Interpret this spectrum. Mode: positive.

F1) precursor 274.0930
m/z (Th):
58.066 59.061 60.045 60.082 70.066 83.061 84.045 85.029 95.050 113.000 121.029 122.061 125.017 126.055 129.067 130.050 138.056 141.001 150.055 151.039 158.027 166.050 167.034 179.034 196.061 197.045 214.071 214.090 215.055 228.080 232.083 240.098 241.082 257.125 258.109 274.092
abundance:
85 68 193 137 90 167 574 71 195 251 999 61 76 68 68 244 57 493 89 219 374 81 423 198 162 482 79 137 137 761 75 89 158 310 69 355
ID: The ion is C11H16NO7+. Estimated probability 0.97. Eluted at 1.6 min.
Ranked candidates for C11H17NO8 [M+H-H2O]+: 5-N-Acetyl-2-deoxy-2,3-didehydro-neuraminic acid, CC(=O)NC1C(O)C=C(C(=O)O)OC1C(O)C(O)CO, p=0.46 | other, p=0.54
Peak assignments: m/z 58.066 C3H8N+ | m/z 60.045 C2H6NO+ | m/z 60.082 C3H10N+ | m/z 70.066 C4H8N+ | m/z 84.045 C4H6NO+ (loss of C7H10O6) | m/z 85.029 C4H5O2+ (loss of C7H11NO5) | m/z 95.050 C6H7O+ (loss of C5H9NO6) | m/z 121.029 C7H5O2+ (loss of C4H11NO5) | m/z 122.061 C7H8NO+ (loss of C4H8O6) | m/z 126.055 C6H8NO2+ (loss of C5H8O5) | m/z 130.050 C5H8NO3+ (loss of C6H8O4) | m/z 138.056 C7H8NO2+ (loss of C4H8O5) | m/z 150.055 C8H8NO2+ (loss of C3H8O5) | m/z 151.039 C8H7O3+ (loss of C3H9NO4) | m/z 166.050 C8H8NO3+ (loss of C3H8O4) | m/z 167.034 C8H7O4+ (loss of C3H9NO3) | m/z 179.034 C9H7O4+ (loss of C2H9NO3) | m/z 196.061 C9H10NO4+ (loss of C2H6O3) | m/z 197.045 C9H9O5+ (loss of C2H7NO2) | m/z 214.071 C9H12NO5+ (loss of C2H4O2) | m/z 215.055 C9H11O6+ (loss of C2H5NO) | m/z 232.083 C9H14NO6+ (loss of C2H2O) | m/z 274.092 C11H16NO7+ (precursor)

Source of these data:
Organism: Homo sapiens
Acquired on: Q-Exactive
Preparation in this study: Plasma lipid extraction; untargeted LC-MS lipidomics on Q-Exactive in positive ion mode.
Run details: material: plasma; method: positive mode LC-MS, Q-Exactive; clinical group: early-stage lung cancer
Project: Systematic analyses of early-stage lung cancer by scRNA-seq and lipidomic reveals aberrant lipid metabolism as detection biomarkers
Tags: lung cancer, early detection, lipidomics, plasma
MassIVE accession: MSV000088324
